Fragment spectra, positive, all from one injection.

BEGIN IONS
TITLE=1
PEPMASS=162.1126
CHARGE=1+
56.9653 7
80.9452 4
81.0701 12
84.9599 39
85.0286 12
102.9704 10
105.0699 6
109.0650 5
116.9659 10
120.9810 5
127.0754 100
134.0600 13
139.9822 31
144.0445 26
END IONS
C7H16NO3+; most likely C7H12O3 as [M+NH4]+. No structure assigned. It comes off at 0.6 min.
Peak formulas, by exact mass: 81.0701: C6H9+; 85.0286: C4H5O2+; 109.0650: C7H9O+; 127.0754: C7H11O2+
Chance of each structure for C7H12O3 [M+NH4]+: 0.24 5-(2-hydroxypropyl)oxolan-2-one, CC(O)CC1CCC(=O)O1; 0.04 3-(oxolan-2-yl)propanoic acid, O=C(O)CCC1CCCO1; 0.72 none of these

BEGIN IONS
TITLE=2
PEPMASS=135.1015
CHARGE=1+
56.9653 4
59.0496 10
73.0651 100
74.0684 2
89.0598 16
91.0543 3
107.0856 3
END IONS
Ion formula C6H15O3+; adduct and structure open. It comes off at 0.7 min.
Peak formulas, by exact mass: 59.0496: C3H7O+; 73.0651: C4H9O+; 89.0598: C4H9O2+

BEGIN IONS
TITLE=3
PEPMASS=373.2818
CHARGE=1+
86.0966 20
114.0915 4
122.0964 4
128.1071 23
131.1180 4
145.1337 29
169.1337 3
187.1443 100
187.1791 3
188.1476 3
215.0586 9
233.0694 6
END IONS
Ion formula C18H37N4O4+; adduct and structure open. Class: Carboxylic acids and derivatives. It comes off at 0.7 min.
Peak formulas, by exact mass: 86.0966: C5H12N+; 128.1071: C7H14NO+; 145.1337: C7H17N2O+; 187.1443: C9H19N2O2+

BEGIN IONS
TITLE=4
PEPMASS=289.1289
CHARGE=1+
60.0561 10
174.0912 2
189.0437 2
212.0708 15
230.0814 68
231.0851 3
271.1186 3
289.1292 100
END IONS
Tentative composition C14H17N4O3+. It comes off at 0.8 min.
Peak formulas, by exact mass: 212.0708: C13H10NO2+; 230.0814: C13H12NO3+; 289.1292: C14H17N4O3+ precursor

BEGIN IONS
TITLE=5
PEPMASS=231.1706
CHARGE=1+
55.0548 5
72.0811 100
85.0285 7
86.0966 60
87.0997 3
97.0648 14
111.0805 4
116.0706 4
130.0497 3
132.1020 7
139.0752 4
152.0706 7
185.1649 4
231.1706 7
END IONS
Level 3: C11H22N2O3 | [M+H]+ | ValylIsoleucine or isomer | CCC(C)C(NC(=O)C(N)C(C)C)C(=O)O. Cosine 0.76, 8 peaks. It comes off at 0.9 min.
Peak formulas, by exact mass: 55.0548: C4H7+; 72.0811: C4H10N+; 86.0966: C5H12N+; 116.0706: C5H10NO2+; 132.1020: C6H14NO2+; 185.1649: C10H21N2O+; 231.1706: C11H23N2O3+ precursor

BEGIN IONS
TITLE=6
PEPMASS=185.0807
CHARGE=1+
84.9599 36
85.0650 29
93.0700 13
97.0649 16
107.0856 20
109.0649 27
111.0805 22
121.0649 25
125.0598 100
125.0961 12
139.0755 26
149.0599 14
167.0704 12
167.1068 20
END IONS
Ion formula C9H13O4+; adduct and structure open. It comes off at 1.0 min.
Peak formulas, by exact mass: 85.0650: C5H9O+; 93.0700: C7H9+; 97.0649: C6H9O+; 107.0856: C8H11+; 109.0649: C7H9O+; 111.0805: C7H11O+; 121.0649: C8H9O+; 125.0598: C7H9O2+; 139.0755: C8H11O2+; 149.0599: C9H9O2+; 167.0704: C9H11O3+

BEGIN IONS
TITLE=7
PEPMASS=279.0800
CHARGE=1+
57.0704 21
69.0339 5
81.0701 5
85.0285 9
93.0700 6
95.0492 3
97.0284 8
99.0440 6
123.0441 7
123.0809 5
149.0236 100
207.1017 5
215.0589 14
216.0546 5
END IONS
C13H15N2O3S+ fits the precursor and fragments; [M+H]+ of C13H14N2O3S. Structure not assigned. It comes off at 1.1 min.
Peak formulas, by exact mass: 57.0704: C4H9+; 69.0339: C4H5O+; 81.0701: C6H9+; 85.0285: C4H5O2+; 93.0700: C7H9+; 97.0284: C5H5O2+; 99.0440: C5H7O2+; 123.0441: C7H7O2+; 149.0236: C8H5O3+; 207.1017: C12H15O3+; 215.0589: C12H9NO3+•

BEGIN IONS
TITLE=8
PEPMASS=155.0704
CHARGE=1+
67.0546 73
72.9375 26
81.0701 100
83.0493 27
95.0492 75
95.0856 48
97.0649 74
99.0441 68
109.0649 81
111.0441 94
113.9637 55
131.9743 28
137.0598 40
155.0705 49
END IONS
Ion formula C8H11O3+; adduct and structure open. It comes off at 1.4 min.
Peak formulas, by exact mass: 67.0546: C5H7+; 81.0701: C6H9+; 83.0493: C5H7O+; 95.0492: C6H7O+; 97.0649: C6H9O+; 99.0441: C5H7O2+; 109.0649: C7H9O+; 111.0441: C6H7O2+; 137.0598: C8H9O2+; 155.0705: C8H11O3+ precursor

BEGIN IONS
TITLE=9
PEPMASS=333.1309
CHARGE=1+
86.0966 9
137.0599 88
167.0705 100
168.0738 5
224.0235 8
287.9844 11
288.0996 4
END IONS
Ion formula C18H21O6+; adduct and structure open. It comes off at 1.4 min.
Peak formulas, by exact mass: 137.0599: C8H9O2+; 167.0705: C9H11O3+

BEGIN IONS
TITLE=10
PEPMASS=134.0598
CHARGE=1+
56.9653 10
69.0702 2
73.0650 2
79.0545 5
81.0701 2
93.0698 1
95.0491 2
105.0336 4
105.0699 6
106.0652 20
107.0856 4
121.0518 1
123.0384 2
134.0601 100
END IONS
Ion formula C8H8NO+; adduct and structure open. It comes off at 1.5 min.
Peak formulas, by exact mass: 79.0545: C6H7+; 95.0491: C6H7O+; 105.0336: C7H5O+; 106.0652: C7H8N+; 134.0601: C8H8NO+ precursor

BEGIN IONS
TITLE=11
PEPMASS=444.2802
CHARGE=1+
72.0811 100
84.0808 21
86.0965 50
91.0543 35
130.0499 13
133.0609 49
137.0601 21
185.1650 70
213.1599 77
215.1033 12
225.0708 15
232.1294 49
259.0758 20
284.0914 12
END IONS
C20H38N5O6+; most likely C20H37N5O6 as [M+H]+. No structure assigned. It comes off at 1.6 min.
Peak formulas, by exact mass: 72.0811: C4H10N+; 84.0808: C5H10N+; 86.0965: C5H12N+; 91.0543: C7H7+; 130.0499: C5H8NO3+; 133.0609: C4H9N2O3+; 137.0601: C8H9O2+; 185.1650: C10H21N2O+; 213.1599: C11H21N2O2+; 215.1033: C9H15N2O4+; 232.1294: C9H18N3O4+
Chance of each structure for C20H37N5O6 [M+H]+: 0.11 CC(C)CC(N)C(=O)NC(C(=O)NC(C(=O)NC(CC(N)=O)C(=O)O)C(C)C)C(C)C (in silico); 0.04 CC(C)CC(NC(=O)C(N)C(C)C)C(=O)NC(C(=O)NC(CC(N)=O)C(=O)O)C(C)C; 0.85 none of these

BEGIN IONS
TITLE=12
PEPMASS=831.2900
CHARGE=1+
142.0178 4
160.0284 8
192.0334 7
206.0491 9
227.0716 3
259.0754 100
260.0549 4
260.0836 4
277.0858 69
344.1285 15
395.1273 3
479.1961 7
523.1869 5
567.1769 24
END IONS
No annotation. It comes off at 1.7 min.

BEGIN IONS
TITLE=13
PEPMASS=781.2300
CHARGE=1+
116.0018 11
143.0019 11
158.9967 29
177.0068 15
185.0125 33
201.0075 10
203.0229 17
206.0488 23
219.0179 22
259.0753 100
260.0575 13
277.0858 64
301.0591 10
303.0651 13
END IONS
No confident match or formula. It comes off at 1.7 min.

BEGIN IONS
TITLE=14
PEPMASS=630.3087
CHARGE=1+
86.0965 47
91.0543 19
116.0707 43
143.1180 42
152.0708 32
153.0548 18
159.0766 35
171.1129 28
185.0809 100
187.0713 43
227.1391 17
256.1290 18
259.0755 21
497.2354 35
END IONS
C26H44N7O11+; most likely C26H43N7O11 as [M+H]+. No structure assigned. It comes off at 1.7 min.
Peak formulas, by exact mass: 86.0965: C5H12N+; 91.0543: C7H7+; 116.0707: C5H10NO2+; 143.1180: C7H15N2O+; 152.0708: C8H10NO2+; 153.0548: C8H9O3+; 159.0766: C6H11N2O3+; 171.1129: C8H15N2O2+; 185.0809: C9H13O4+; 187.0713: C7H11N2O4+; 227.1391: C11H19N2O3+; 256.1290: C11H18N3O4+; 259.0755: C18H11O2+; 497.2354: C21H33N6O8+

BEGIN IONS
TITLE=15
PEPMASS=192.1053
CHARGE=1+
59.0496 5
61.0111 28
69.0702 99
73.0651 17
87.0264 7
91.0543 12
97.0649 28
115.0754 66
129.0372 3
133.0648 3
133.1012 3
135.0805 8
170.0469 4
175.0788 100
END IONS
Ion formula C8H18NO2S+; adduct and structure open. It comes off at 1.8 min.
Peak formulas, by exact mass: 59.0496: C3H7O+; 61.0111: C2H5S+; 69.0702: C5H9+; 73.0651: C4H9O+; 87.0264: C4H7S+; 91.0543: C7H7+; 97.0649: C6H9O+; 115.0754: C6H11O2+; 175.0788: C8H15O2S+

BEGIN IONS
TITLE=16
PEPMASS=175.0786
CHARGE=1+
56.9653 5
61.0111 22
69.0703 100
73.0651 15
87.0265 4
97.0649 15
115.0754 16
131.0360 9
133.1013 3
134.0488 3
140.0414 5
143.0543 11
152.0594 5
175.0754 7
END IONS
Ion formula C8H15O2S+; adduct and structure open. It comes off at 1.8 min.
Peak formulas, by exact mass: 61.0111: C2H5S+; 69.0703: C5H9+; 73.0651: C4H9O+; 97.0649: C6H9O+; 115.0754: C6H11O2+

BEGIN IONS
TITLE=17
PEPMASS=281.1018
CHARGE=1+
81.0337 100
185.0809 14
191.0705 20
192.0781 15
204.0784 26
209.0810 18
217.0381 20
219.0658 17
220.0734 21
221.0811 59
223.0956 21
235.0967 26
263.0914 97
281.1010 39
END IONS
Ion formula C14H17O6+; adduct and structure open. It comes off at 1.8 min.
Peak formulas, by exact mass: 81.0337: C5H5O+; 185.0809: C9H13O4+; 191.0705: C11H11O3+; 192.0781: C11H12O3+•; 204.0784: C12H12O3+•; 209.0810: C11H13O4+; 219.0658: C12H11O4+; 220.0734: C12H12O4+•; 221.0811: C12H13O4+; 223.0956: C12H15O4+; 235.0967: C13H15O4+; 263.0914: C14H15O5+; 281.1010: C14H17O6+ precursor

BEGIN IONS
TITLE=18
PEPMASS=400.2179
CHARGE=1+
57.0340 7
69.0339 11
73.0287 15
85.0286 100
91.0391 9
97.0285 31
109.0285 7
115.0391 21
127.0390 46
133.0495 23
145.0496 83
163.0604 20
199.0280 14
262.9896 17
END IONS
C16H34NO10+; most likely C16H30O10 as [M+NH4]+. No structure assigned. It comes off at 1.9 min.
Peak formulas, by exact mass: 57.0340: C3H5O+; 69.0339: C4H5O+; 73.0287: C3H5O2+; 85.0286: C4H5O2+; 91.0391: C3H7O3+; 97.0285: C5H5O2+; 109.0285: C6H5O2+; 115.0391: C5H7O3+; 127.0390: C6H7O3+; 133.0495: C5H9O4+; 145.0496: C6H9O4+; 163.0604: C6H11O5+
Chance of each structure for C16H30O10 [M+NH4]+: 0.10 CC(C)CCOC1OC(COC2OCC(O)C(O)C2O)C(O)C(O)C1O; 0.08 CCCCCOC1OC(COC2OCC(O)C(O)C2O)C(O)C(O)C1O (in silico); 0.82 none of these

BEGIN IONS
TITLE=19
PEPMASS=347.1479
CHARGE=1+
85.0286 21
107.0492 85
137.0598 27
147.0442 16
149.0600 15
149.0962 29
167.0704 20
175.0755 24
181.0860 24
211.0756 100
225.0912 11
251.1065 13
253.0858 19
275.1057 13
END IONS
C19H23O6+; most likely C19H22O6 as [M+H]+. No structure assigned. It comes off at 2.1 min.
Peak formulas, by exact mass: 85.0286: C4H5O2+; 107.0492: C7H7O+; 137.0598: C8H9O2+; 147.0442: C9H7O2+; 149.0600: C9H9O2+; 149.0962: C10H13O+; 167.0704: C9H11O3+; 175.0755: C11H11O2+; 181.0860: C10H13O3+; 211.0756: C14H11O2+; 225.0912: C15H13O2+; 251.1065: C17H15O2+; 253.0858: C16H13O3+; 275.1057: C19H15O2+
Chance of each structure for C19H22O6 [M+H]+: 0.35 Oc1ccc2cc1-c1cc(ccc1O)CC(O)C(O)CC(O)C(O)C2; 0.10 Oc1ccc2cc1-c1cc(ccc1O)CC(O)C(O)C(O)CC(O)C2; 0.55 none of these

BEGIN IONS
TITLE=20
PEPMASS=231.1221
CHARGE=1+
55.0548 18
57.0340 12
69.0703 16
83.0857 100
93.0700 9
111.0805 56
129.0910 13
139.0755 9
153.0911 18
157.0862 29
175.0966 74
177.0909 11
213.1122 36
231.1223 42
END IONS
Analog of Suberyl glycine (O=C(O)CCCCCCC(=O)NCC(=O)O); mass difference -0.9952, +CH -N. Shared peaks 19, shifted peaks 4. So [M+H]+ of C11H18O5. Treat the relationship as a lead only. It comes off at 2.1 min.
Peak formulas, by exact mass: 55.0548: C4H7+; 69.0703: C5H9+; 83.0857: C6H11+; 93.0700: C7H9+; 111.0805: C7H11O+; 129.0910: C7H13O2+; 139.0755: C8H11O2+; 157.0862: C8H13O3+; 175.0966: C8H15O4+; 213.1122: C11H17O4+; 231.1223: C11H19O5+ precursor

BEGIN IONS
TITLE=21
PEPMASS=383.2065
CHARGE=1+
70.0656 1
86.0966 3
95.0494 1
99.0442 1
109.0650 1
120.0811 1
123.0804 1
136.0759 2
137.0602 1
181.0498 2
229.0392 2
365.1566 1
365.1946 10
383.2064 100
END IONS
Formula C20H30O7 ([M+H]+), rings plus double bonds: 6. No structure assigned. It comes off at 2.1 min.
Peak formulas, by exact mass: 95.0494: C6H7O+; 99.0442: C5H7O2+; 109.0650: C7H9O+; 137.0602: C8H9O2+; 181.0498: C9H9O4+; 365.1946: C20H29O6+; 383.2064: C20H31O7+ precursor

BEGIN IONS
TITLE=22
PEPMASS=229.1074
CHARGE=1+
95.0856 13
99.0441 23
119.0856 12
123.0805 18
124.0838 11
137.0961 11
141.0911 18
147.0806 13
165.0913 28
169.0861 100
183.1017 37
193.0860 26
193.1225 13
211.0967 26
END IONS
C11H17O5+; most likely C11H16O5 as [M+H]+. No structure assigned. It comes off at 2.2 min.
Peak formulas, by exact mass: 95.0856: C7H11+; 99.0441: C5H7O2+; 119.0856: C9H11+; 137.0961: C9H13O+; 141.0911: C8H13O2+; 147.0806: C10H11O+; 165.0913: C10H13O2+; 169.0861: C9H13O3+; 183.1017: C10H15O3+; 193.0860: C11H13O3+; 211.0967: C11H15O4+

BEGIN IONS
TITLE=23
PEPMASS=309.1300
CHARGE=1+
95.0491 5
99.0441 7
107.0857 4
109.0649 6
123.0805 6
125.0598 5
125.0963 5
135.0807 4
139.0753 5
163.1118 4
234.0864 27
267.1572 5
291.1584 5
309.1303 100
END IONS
C14H22NaO6+; most likely C14H22O6 as [M+Na]+. No structure assigned. It comes off at 2.2 min.
Peak formulas, by exact mass: 95.0491: C6H7O+; 99.0441: C5H7O2+; 107.0857: C8H11+; 109.0649: C7H9O+; 125.0598: C7H9O2+; 135.0807: C9H11O+; 139.0753: C8H11O2+; 163.1118: C11H15O+; 234.0864: C11H15NaO4+•; 309.1303: C14H22NaO6+ precursor
Chance of each structure for C14H22O6 [M+Na]+: 0.52 COc1cc(CCCO)cc(OC)c1OC(CO)CO; 0.48 none of these

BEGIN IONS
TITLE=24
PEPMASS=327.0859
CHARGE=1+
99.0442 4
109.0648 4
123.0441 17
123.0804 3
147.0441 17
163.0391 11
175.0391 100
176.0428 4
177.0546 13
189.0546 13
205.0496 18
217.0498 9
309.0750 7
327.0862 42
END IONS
Ion formula C18H15O6+; adduct and structure open. Class: Flavonoids. It comes off at 2.3 min.
Peak formulas, by exact mass: 99.0442: C5H7O2+; 109.0648: C7H9O+; 123.0441: C7H7O2+; 147.0441: C9H7O2+; 163.0391: C9H7O3+; 175.0391: C10H7O3+; 177.0546: C10H9O3+; 189.0546: C11H9O3+; 205.0496: C11H9O4+; 217.0498: C12H9O4+; 309.0750: C18H13O5+; 327.0862: C18H15O6+ precursor

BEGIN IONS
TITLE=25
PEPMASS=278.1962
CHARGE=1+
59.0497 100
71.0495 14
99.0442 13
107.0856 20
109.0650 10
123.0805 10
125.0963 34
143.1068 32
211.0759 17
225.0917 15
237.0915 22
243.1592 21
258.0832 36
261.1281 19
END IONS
C13H28NO5+; most likely C13H24O5 as [M+NH4]+. No structure assigned. It comes off at 2.5 min.
Peak formulas, by exact mass: 59.0497: C3H7O+; 71.0495: C4H7O+; 99.0442: C5H7O2+; 107.0856: C8H11+; 109.0650: C7H9O+; 143.1068: C8H15O2+; 243.1592: C13H23O4+

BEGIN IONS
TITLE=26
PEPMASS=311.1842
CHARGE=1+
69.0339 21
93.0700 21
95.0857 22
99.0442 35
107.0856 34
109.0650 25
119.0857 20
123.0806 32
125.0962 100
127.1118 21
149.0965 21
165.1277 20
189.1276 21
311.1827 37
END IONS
Ion formula C17H27O5+; adduct and structure open. This ion alone may not settle the call. It comes off at 2.5 min.
Peak formulas, by exact mass: 69.0339: C4H5O+; 93.0700: C7H9+; 95.0857: C7H11+; 99.0442: C5H7O2+; 107.0856: C8H11+; 109.0650: C7H9O+; 119.0857: C9H11+; 127.1118: C8H15O+; 149.0965: C10H13O+; 165.1277: C11H17O+; 189.1276: C13H17O+; 311.1827: C17H27O5+ precursor

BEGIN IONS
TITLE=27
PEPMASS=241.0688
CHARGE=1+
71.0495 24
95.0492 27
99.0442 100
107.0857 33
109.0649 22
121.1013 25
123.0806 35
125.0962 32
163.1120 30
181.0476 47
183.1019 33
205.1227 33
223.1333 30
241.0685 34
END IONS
C9H14NaO6+; most likely C9H14O6 as [M+Na]+. No structure assigned. It comes off at 2.6 min.
Peak formulas, by exact mass: 71.0495: C4H7O+; 95.0492: C6H7O+; 99.0442: C5H7O2+; 109.0649: C7H9O+; 181.0476: C7H10NaO4+; 241.0685: C9H14NaO6+ precursor

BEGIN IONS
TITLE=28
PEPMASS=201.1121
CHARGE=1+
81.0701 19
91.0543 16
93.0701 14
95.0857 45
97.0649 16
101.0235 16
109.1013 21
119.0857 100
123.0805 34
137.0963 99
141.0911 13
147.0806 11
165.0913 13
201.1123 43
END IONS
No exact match. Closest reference: Azelaic acid, O=C(O)CCCCCCCC(=O)O ([M+H]+ 189.1121), shifted by +12.0000 (+C). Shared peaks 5, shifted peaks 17. Likely C10H16O4, observed as [M+H]+. Treat the relationship as a lead only. It comes off at 2.6 min.
Peak formulas, by exact mass: 81.0701: C6H9+; 91.0543: C7H7+; 93.0701: C7H9+; 95.0857: C7H11+; 97.0649: C6H9O+; 109.1013: C8H13+; 119.0857: C9H11+; 137.0963: C9H13O+; 147.0806: C10H11O+; 165.0913: C10H13O2+; 201.1123: C10H17O4+ precursor

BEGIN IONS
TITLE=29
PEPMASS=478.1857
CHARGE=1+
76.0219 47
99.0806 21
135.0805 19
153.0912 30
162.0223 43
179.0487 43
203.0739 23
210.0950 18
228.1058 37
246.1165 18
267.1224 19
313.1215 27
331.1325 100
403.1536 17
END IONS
C19H32N3O9S+; most likely C19H31N3O9S as [M+H]+. No structure assigned. Class: Carboxylic acids and derivatives. It comes off at 2.7 min.
Peak formulas, by exact mass: 76.0219: C2H6NS+; 99.0806: C6H11O+; 135.0805: C9H11O+; 153.0912: C9H13O2+; 162.0223: C5H8NO3S+; 203.0739: C9H15O3S+; 210.0950: C11H16NOS+; 228.1058: C11H18NO2S+; 246.1165: C11H20NO3S+; 267.1224: C14H19O5+; 313.1215: C14H21N2O4S+; 331.1325: C14H23N2O5S+; 403.1536: C17H27N2O7S+
Chance of each structure for C19H31N3O9S [M+H]+: 0.05 CCCCCC(=O)C(CC(=O)O)SCC(NC(=O)CCC(N)C(=O)O)C(=O)NCC(=O)O (in silico); 0.04 NC(CCC(=O)NC(CSC1CC(=O)OC1CCCCCO)C(=O)NCC(=O)O)C(=O)O (in silico); 0.03 CCCCCC(=O)CC(SCC(NC(=O)CCC(N)C(=O)O)C(=O)NCC(=O)O)C(=O)O (in silico); 0.88 none of these

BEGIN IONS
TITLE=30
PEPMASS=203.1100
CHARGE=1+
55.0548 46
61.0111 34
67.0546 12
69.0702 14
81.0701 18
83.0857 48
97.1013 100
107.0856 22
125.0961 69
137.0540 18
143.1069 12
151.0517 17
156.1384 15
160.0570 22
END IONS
Ion formula C10H19O2S+; adduct and structure open. It comes off at 2.8 min.
Peak formulas, by exact mass: 55.0548: C4H7+; 61.0111: C2H5S+; 67.0546: C5H7+; 69.0702: C5H9+; 81.0701: C6H9+; 83.0857: C6H11+; 97.1013: C7H13+; 107.0856: C8H11+; 143.1069: C8H15O2+

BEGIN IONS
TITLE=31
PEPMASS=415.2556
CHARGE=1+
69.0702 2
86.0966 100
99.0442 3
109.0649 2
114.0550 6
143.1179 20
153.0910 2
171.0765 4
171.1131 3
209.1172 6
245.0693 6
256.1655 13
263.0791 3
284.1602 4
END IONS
C19H35N4O6+; most likely C19H34N4O6 as [M+H]+. No structure assigned. Class: Polypeptides. It comes off at 2.8 min.
Peak formulas, by exact mass: 86.0966: C5H12N+; 114.0550: C5H8NO2+; 143.1179: C7H15N2O+; 171.0765: C7H11N2O3+; 209.1172: C12H17O3+; 256.1655: C12H22N3O3+; 284.1602: C13H22N3O4+

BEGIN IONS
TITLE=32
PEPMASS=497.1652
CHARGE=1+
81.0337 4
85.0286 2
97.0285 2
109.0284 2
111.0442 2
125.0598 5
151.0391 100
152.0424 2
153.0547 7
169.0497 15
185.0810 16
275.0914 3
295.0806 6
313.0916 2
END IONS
Ion formula C23H29O12+; adduct and structure open. It comes off at 3.0 min.
Peak formulas, by exact mass: 125.0598: C7H9O2+; 151.0391: C8H7O3+; 153.0547: C8H9O3+; 169.0497: C8H9O4+; 185.0810: C9H13O4+; 295.0806: C14H15O7+

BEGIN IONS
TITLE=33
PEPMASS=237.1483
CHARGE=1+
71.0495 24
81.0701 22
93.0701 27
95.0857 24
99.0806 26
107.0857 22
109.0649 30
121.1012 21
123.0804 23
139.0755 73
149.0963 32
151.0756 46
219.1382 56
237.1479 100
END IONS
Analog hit: 1,7,7-Trimethyl-1,2,3,3a,5a,6,7,8-Octahydrocyclopenta[c]pentalene-4-Carboxylic Acid | CC1CCC2C(C(=O)O)=CC3CC(C)(C)CC132 | [M+H]+ | delta +1.9793 | +O -CH2. 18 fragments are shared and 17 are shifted. So [M+H]+ of C14H20O3. The scaffold is a hypothesis. It comes off at 3.1 min.
Peak formulas, by exact mass: 71.0495: C4H7O+; 81.0701: C6H9+; 93.0701: C7H9+; 95.0857: C7H11+; 107.0857: C8H11+; 109.0649: C7H9O+; 139.0755: C8H11O2+; 149.0963: C10H13O+; 151.0756: C9H11O2+; 219.1382: C14H19O2+; 237.1479: C14H21O3+ precursor

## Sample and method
Organism: Homo sapiens
MS platform: Q Exactive
Study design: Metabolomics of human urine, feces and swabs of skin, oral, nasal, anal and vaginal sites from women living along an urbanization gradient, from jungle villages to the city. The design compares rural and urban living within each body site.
Clinical group: healthy
Material: vagina
Method: C18 positive ESI, Q Exactive
Extract: ethanol-water (9:1)
Dataset: Amerindians UrbanizationGradient
MassIVE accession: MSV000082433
